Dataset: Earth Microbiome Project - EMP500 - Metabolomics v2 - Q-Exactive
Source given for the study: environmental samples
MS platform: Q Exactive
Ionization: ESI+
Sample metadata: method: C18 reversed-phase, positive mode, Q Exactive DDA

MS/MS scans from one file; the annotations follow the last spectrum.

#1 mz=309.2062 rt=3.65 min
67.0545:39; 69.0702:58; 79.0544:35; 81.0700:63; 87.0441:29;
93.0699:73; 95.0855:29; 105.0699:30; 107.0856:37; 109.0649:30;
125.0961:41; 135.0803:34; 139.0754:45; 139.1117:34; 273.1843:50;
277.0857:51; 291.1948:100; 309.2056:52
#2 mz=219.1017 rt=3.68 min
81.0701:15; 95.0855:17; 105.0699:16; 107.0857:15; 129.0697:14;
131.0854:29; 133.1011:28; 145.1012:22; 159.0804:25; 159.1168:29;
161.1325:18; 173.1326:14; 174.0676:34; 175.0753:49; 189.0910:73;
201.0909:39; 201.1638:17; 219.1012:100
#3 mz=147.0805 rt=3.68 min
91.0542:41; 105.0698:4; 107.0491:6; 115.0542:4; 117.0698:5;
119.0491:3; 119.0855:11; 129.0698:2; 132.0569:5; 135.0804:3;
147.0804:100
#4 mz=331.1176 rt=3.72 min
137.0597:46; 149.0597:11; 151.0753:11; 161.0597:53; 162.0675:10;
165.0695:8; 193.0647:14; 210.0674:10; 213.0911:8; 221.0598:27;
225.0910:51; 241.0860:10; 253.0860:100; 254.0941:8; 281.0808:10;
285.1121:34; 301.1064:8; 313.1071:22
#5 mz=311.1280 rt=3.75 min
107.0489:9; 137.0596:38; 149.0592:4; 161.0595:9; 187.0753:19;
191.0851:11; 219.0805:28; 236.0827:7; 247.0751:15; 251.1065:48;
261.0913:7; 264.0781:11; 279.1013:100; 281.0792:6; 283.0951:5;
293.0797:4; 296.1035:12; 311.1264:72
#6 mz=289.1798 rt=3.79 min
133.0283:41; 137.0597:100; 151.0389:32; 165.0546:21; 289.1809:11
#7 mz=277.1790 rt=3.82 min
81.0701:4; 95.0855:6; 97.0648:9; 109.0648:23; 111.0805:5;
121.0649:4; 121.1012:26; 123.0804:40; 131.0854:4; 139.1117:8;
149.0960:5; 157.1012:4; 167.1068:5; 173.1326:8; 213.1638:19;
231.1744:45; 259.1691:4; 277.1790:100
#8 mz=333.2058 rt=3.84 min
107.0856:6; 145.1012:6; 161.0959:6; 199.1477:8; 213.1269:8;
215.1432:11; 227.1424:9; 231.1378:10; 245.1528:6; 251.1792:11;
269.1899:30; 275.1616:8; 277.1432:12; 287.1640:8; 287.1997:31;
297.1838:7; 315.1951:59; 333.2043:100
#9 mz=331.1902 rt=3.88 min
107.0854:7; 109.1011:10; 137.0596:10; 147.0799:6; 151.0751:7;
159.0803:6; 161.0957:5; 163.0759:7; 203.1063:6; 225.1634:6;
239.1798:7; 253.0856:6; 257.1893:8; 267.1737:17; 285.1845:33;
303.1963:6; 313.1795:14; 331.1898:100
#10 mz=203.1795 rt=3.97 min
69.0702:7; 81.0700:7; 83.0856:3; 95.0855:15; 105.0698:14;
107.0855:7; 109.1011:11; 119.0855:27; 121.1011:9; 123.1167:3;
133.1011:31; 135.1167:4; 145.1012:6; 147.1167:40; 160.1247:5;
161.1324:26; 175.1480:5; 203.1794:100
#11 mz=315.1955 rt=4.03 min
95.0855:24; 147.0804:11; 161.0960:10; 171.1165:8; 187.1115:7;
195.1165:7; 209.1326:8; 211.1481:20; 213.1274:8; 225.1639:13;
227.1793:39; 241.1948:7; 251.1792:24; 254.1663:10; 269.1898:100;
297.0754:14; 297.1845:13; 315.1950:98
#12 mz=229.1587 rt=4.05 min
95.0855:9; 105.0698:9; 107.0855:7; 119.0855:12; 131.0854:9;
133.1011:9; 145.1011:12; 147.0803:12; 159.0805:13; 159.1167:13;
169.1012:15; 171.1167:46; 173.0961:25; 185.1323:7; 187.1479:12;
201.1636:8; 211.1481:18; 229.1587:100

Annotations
1 (309.2062): The ion is C18H29O4+.
Peaks:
- m/z 67.0545 C5H7+
- m/z 69.0702 C5H9+
- m/z 79.0544 C6H7+
- m/z 81.0700 C6H9+
- m/z 87.0441 C4H7O2+
- m/z 93.0699 C7H9+
- m/z 95.0855 C7H11+
- m/z 105.0699 C8H9+
- m/z 107.0856 C8H11+
- m/z 109.0649 C7H9O+
- m/z 125.0961 C8H13O+
- m/z 135.0803 C9H11O+
- m/z 139.0754 C8H11O2+
- m/z 139.1117 C9H15O+
- m/z 273.1843 C18H25O2+
- m/z 291.1948 C18H27O3+
- m/z 309.2056 C18H29O4+ precursor
2 (219.1017): The ion is C13H15O3+.
Peaks:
- m/z 81.0701 C6H9+
- m/z 95.0855 C7H11+
- m/z 105.0699 C8H9+
- m/z 107.0857 C8H11+
- m/z 129.0697 C10H9+
- m/z 131.0854 C10H11+
- m/z 133.1011 C10H13+
- m/z 145.1012 C11H13+
- m/z 159.0804 C11H11O+
- m/z 174.0676 C11H10O2+•
- m/z 175.0753 C11H11O2+
- m/z 189.0910 C12H13O2+
- m/z 201.0909 C13H13O2+
- m/z 219.1012 C13H15O3+ precursor
3 (147.0805): The ion is C10H11O+.
Peaks:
- m/z 91.0542 C7H7+
- m/z 105.0698 C8H9+
- m/z 107.0491 C7H7O+
- m/z 115.0542 C9H7+
- m/z 117.0698 C9H9+
- m/z 119.0491 C8H7O+
- m/z 119.0855 C9H11+
- m/z 129.0698 C10H9+
- m/z 132.0569 C9H8O+•
- m/z 147.0804 C10H11O+ precursor
4 (331.1176): Likely formula C18H18O6 ([M+H]+, ion C18H19O6+).
Possible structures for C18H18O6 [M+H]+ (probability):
- Ficusal, COc1cc(C2Oc3c(OC)cc(C=O)cc3C2CO)ccc1O, p=30%
- COc1cc(O)cc(C2Oc3c(OC)cc(C=O)cc3C2CO)c1, p=5%
- 3,4-bis(4-hydroxy-3-methoxyphenyl)oxolan-2-one, COc1cc(C2COC(=O)C2c2ccc(O)c(OC)c2)ccc1O, p=5%
- not listed, p=60%
Peaks:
- m/z 137.0597 C8H9O2+
- m/z 149.0597 C9H9O2+
- m/z 151.0753 C9H11O2+
- m/z 161.0597 C10H9O2+
- m/z 165.0695 C13H9+
- m/z 193.0647 C14H9O+
- m/z 210.0674 C14H10O2+•
- m/z 213.0911 C14H13O2+
- m/z 221.0598 C15H9O2+
- m/z 225.0910 C15H13O2+
- m/z 241.0860 C15H13O3+
- m/z 253.0860 C16H13O3+
- m/z 281.0808 C17H13O4+
- m/z 285.1121 C17H17O4+
- m/z 301.1064 C17H17O5+
- m/z 313.1071 C18H17O5+
5 (311.1280): The ion is C19H19O4+.
Peaks:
- m/z 107.0489 C7H7O+
- m/z 137.0596 C8H9O2+
- m/z 149.0592 C9H9O2+
- m/z 161.0595 C10H9O2+
- m/z 187.0753 C12H11O2+
- m/z 191.0851 C15H11+
- m/z 219.0805 C16H11O+
- m/z 247.0751 C17H11O2+
- m/z 251.1065 C17H15O2+
- m/z 261.0913 C18H13O2+
- m/z 264.0781 C17H12O3+•
- m/z 279.1013 C18H15O3+
- m/z 296.1035 C18H16O4+•
- m/z 311.1264 C19H19O4+ precursor
6 (289.1798): The ion is C18H25O3+.
Peaks:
- m/z 133.0283 C8H5O2+
- m/z 137.0597 C8H9O2+
- m/z 151.0389 C8H7O3+
- m/z 165.0546 C9H9O3+
- m/z 289.1809 C18H25O3+ precursor
7 (277.1790): The ion is C17H25O3+.
Possible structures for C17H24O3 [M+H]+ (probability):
- 13-Keto-8(14)-Podocarpen-18-oic acid, CC1(C(=O)O)CCCC2(C)C3CCC(=O)C=C3CCC12, p=26%
- not listed, p=74%
Peaks:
- m/z 81.0701 C6H9+
- m/z 95.0855 C7H11+
- m/z 97.0648 C6H9O+
- m/z 109.0648 C7H9O+
- m/z 111.0805 C7H11O+
- m/z 121.0649 C8H9O+
- m/z 123.0804 C8H11O+
- m/z 131.0854 C10H11+
- m/z 139.1117 C9H15O+
- m/z 149.0960 C10H13O+
- m/z 157.1012 C12H13+
- m/z 167.1068 C10H15O2+
- m/z 173.1326 C13H17+
- m/z 213.1638 C16H21+
- m/z 231.1744 C16H23O+
- m/z 259.1691 C17H23O2+
- m/z 277.1790 C17H25O3+ precursor
8 (333.2058): Likely formula C20H28O4 ([M+H]+, ion C20H29O4+).
Possible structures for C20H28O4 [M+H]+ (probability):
- C=CC1(C)CCC2=C(C(=O)CC3C(C)(C(=O)O)CCCC23C)C1O, p=5%
- CC(C)(O)c1ccc2c(c1)C(O)CC1C(C)(C(=O)O)CCCC21C, p=5%
- 9-Hydroxy-15-oxokaur-16-en-19-oic acid, C=C1C(=O)C23CCC4C(C)(C(=O)O)CCCC4(C)C2(O)CCC1C3, p=3%
- not listed, p=87%
Peaks:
- m/z 107.0856 C8H11+
- m/z 145.1012 C11H13+
- m/z 161.0959 C11H13O+
- m/z 199.1477 C15H19+
- m/z 213.1269 C15H17O+
- m/z 215.1432 C15H19O+
- m/z 227.1424 C16H19O+
- m/z 231.1378 C15H19O2+
- m/z 245.1528 C16H21O2+
- m/z 251.1792 C19H23+
- m/z 269.1899 C19H25O+
- m/z 277.1432 C16H21O4+
- m/z 287.1640 C18H23O3+
- m/z 287.1997 C19H27O2+
- m/z 297.1838 C20H25O2+
- m/z 315.1951 C20H27O3+
- m/z 333.2043 C20H29O4+ precursor
9 (331.1902): The ion is C20H27O4+.
Peaks:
- m/z 107.0854 C8H11+
- m/z 109.1011 C8H13+
- m/z 137.0596 C8H9O2+
- m/z 147.0799 C10H11O+
- m/z 151.0751 C9H11O2+
- m/z 159.0803 C11H11O+
- m/z 161.0957 C11H13O+
- m/z 163.0759 C10H11O2+
- m/z 203.1063 C13H15O2+
- m/z 225.1634 C17H21+
- m/z 239.1798 C18H23+
- m/z 257.1893 C18H25O+
- m/z 267.1737 C19H23O+
- m/z 285.1845 C19H25O2+
- m/z 303.1963 C19H27O3+
- m/z 313.1795 C20H25O3+
- m/z 331.1898 C20H27O4+ precursor
10 (203.1795): The ion is C15H23+.
Peaks:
- m/z 69.0702 C5H9+
- m/z 81.0700 C6H9+
- m/z 83.0856 C6H11+
- m/z 95.0855 C7H11+
- m/z 105.0698 C8H9+
- m/z 107.0855 C8H11+
- m/z 109.1011 C8H13+
- m/z 119.0855 C9H11+
- m/z 123.1167 C9H15+
- m/z 133.1011 C10H13+
- m/z 135.1167 C10H15+
- m/z 145.1012 C11H13+
- m/z 147.1167 C11H15+
- m/z 160.1247 C12H16+•
- m/z 161.1324 C12H17+
- m/z 175.1480 C13H19+
- m/z 203.1794 C15H23+ precursor
11 (315.1955): The ion is C20H27O3+. Class: Prenol lipids.
Peaks:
- m/z 95.0855 C7H11+
- m/z 147.0804 C10H11O+
- m/z 161.0960 C11H13O+
- m/z 171.1165 C13H15+
- m/z 187.1115 C13H15O+
- m/z 195.1165 C15H15+
- m/z 209.1326 C16H17+
- m/z 211.1481 C16H19+
- m/z 213.1274 C15H17O+
- m/z 225.1639 C17H21+
- m/z 227.1793 C17H23+
- m/z 241.1948 C18H25+
- m/z 251.1792 C19H23+
- m/z 254.1663 C18H22O+•
- m/z 269.1898 C19H25O+
- m/z 297.1845 C20H25O2+
- m/z 315.1950 C20H27O3+ precursor
12 (229.1587): The ion is C16H21O+.
Peaks:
- m/z 95.0855 C7H11+
- m/z 105.0698 C8H9+
- m/z 107.0855 C8H11+
- m/z 119.0855 C9H11+
- m/z 131.0854 C10H11+
- m/z 133.1011 C10H13+
- m/z 145.1011 C11H13+
- m/z 147.0803 C10H11O+
- m/z 159.0805 C11H11O+
- m/z 159.1167 C12H15+
- m/z 169.1012 C13H13+
- m/z 171.1167 C13H15+
- m/z 173.0961 C12H13O+
- m/z 185.1323 C14H17+
- m/z 187.1479 C14H19+
- m/z 201.1636 C15H21+
- m/z 211.1481 C16H19+
- m/z 229.1587 C16H21O+ precursor
